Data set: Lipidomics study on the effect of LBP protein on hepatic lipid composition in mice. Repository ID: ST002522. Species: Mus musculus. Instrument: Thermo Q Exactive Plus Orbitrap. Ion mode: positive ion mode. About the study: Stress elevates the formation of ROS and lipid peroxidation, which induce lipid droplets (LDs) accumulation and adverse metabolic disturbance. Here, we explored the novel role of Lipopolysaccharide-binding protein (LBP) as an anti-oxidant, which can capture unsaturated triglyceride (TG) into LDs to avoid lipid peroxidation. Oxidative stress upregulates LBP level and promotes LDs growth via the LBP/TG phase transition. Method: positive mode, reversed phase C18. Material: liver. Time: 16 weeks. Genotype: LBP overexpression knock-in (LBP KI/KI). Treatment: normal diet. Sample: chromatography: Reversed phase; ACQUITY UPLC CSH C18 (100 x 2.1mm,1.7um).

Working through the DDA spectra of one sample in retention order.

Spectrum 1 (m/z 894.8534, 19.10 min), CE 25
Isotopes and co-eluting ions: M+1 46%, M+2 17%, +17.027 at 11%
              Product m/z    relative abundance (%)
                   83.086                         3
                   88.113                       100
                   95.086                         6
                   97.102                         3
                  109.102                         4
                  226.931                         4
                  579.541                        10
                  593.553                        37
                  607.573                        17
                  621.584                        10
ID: Ion formula C56H112NO6+; adduct and structure open. Likely class: Glycerolipids. Estimated probability 0.99.
Peak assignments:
607.573 C39H75O4+
593.553 C38H73O4+
579.541 C37H71O4+
95.086 C7H11+

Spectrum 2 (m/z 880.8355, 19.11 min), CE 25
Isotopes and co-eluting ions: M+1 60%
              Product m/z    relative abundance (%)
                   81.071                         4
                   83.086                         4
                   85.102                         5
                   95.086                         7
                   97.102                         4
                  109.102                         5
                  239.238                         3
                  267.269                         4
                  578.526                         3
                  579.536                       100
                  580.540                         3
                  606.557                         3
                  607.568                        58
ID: triacylglycerol; TG 52:0; C55H106O6; [M+NH4]+.
Peak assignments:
109.102 C8H13+
95.086 C7H11+
85.102 C6H13+
81.071 C6H9+

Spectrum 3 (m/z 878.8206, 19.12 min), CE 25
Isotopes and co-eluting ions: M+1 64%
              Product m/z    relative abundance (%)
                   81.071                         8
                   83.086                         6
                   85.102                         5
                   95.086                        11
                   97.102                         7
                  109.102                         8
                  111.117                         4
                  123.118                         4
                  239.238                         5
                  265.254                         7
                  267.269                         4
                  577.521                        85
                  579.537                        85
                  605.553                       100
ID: Lipid: TG 52:1 (C55H104O6, [M+NH4]+).
Peak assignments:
111.117 C8H15+
109.102 C8H13+
97.102 C7H13+
95.086 C7H11+
85.102 C6H13+
83.086 C6H11+
81.071 C6H9+

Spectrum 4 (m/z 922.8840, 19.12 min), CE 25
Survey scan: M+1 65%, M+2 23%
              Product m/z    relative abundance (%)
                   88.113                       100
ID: Ion formula C58H116NO6+; adduct and structure open. Likely class: Glycerolipids. Estimated probability 0.97.

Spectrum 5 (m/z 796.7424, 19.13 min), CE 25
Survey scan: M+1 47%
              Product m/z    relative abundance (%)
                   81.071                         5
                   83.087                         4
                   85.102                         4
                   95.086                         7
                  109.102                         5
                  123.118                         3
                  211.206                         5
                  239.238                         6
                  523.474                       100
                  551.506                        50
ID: Lipid: TG 46:0 (C49H94O6, [M+NH4]+).
Peak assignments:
109.102 C8H13+
95.086 C7H11+
85.102 C6H13+
81.071 C6H9+

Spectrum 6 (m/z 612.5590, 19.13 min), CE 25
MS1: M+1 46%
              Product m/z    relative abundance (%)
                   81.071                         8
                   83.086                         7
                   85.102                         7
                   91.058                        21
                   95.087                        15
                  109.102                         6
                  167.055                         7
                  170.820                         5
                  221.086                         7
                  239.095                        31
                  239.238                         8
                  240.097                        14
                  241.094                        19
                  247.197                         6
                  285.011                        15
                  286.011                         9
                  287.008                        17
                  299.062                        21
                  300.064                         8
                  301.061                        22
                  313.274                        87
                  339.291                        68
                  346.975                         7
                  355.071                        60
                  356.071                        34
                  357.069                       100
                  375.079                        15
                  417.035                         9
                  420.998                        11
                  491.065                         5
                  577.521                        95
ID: Level 3: DG 16:0_18:1 | C37H70O5 | [M+NH4]+.
Peak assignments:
109.102 C8H13+
95.087 C7H11+
85.102 C6H13+
83.086 C6H11+
81.071 C6H9+

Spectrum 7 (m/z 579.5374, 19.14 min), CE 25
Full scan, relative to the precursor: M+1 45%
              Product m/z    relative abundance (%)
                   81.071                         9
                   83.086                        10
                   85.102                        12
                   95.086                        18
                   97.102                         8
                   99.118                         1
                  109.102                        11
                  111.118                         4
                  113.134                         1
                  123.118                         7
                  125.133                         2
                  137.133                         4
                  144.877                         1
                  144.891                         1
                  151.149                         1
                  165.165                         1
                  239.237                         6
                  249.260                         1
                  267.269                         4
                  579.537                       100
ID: Ion formula C37H71O4+; adduct and structure open. Likely class: Glycerolipids. Estimated probability 0.99.
Peak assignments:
579.537 C37H71O4+ (precursor)
249.260 C18H33+
151.149 C11H19+
137.133 C10H17+
125.133 C9H17+
123.118 C9H15+
111.118 C8H15+
109.102 C8H13+
99.118 C7H15+
97.102 C7H13+
95.086 C7H11+
85.102 C6H13+
83.086 C6H11+
81.071 C6H9+

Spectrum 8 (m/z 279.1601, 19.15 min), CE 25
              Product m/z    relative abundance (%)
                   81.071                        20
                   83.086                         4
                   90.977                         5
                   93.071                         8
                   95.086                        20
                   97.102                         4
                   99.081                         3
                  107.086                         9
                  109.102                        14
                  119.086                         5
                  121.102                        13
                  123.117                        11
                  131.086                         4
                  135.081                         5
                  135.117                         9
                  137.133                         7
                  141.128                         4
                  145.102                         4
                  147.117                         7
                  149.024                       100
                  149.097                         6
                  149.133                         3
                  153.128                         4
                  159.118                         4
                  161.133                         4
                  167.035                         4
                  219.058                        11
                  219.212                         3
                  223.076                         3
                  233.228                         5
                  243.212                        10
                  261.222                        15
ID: Ion C16H23O4+, likely [M+H]+ of C16H22O4; structure open. Likely class: Benzene and substituted derivatives. Estimated probability 1.00.
Possible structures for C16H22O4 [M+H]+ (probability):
Dibutyl phthalate, CCCCOC(=O)c1ccccc1C(=O)OCCCC 14%
something else 86%
Peak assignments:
149.097 C10H13O+
149.024 C8H5O3+
147.117 C11H15+
145.102 C11H13+
137.133 C10H17+
135.117 C10H15+
135.081 C9H11O+
131.086 C10H11+
123.117 C9H15+
121.102 C9H13+
119.086 C9H11+
109.102 C8H13+
107.086 C8H11+
95.086 C7H11+
93.071 C7H9+
83.086 C6H11+
81.071 C6H9+

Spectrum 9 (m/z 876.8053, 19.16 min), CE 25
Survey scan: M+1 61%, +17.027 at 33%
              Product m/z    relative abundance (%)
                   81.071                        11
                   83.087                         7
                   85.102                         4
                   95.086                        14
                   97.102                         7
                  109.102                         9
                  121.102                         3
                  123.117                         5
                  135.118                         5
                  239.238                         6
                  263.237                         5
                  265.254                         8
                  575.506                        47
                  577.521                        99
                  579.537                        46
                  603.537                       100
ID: Level 3: TG 52:2 | C55H102O6 | [M+NH4]+.
Peak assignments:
239.238 C16H31O+
135.118 C10H15+
123.117 C9H15+
109.102 C8H13+
97.102 C7H13+
95.086 C7H11+
85.102 C6H13+
83.087 C6H11+
81.071 C6H9+

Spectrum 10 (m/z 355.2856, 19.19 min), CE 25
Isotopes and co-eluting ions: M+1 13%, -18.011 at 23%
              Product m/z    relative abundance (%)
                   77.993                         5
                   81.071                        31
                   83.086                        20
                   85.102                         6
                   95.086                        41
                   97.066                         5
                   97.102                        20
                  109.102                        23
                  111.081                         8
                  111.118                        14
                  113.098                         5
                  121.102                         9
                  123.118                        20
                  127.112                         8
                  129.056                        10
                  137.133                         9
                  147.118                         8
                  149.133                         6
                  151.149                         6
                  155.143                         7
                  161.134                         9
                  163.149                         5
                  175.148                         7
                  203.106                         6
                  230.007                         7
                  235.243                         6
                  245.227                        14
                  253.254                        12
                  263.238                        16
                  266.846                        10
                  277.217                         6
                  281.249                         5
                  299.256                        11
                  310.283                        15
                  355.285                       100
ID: Ion formula C21H39O4+; adduct and structure open. Estimated probability 0.99.
Peak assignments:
355.285 C21H39O4+ (precursor)
263.238 C18H31O+ (C3H8O3 lost)
253.254 C17H33O+
235.243 C17H31+
163.149 C12H19+
161.134 C12H17+
151.149 C11H19+
149.133 C11H17+
147.118 C11H15+
137.133 C10H17+
129.056 C6H9O3+
127.112 C8H15O+
123.118 C9H15+
121.102 C9H13+
113.098 C7H13O+
111.118 C8H15+
111.081 C7H11O+
109.102 C8H13+
97.102 C7H13+
97.066 C6H9O+
95.086 C7H11+
85.102 C6H13+
83.086 C6H11+
81.071 C6H9+

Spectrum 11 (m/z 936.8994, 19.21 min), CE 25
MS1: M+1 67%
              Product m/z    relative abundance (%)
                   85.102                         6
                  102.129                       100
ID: Ion formula C59H118NO6+; adduct and structure open. Likely class: Glycerolipids. Estimated probability 0.99.
Peak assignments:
85.102 C6H13+

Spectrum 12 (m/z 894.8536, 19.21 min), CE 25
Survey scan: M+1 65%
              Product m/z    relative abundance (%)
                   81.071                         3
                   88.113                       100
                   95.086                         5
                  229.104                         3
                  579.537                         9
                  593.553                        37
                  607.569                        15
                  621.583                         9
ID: Ion formula C56H112NO6+; adduct and structure open. Likely class: Glycerolipids. Estimated probability 0.99.
Peak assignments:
593.553 C38H73O4+
95.086 C7H11+
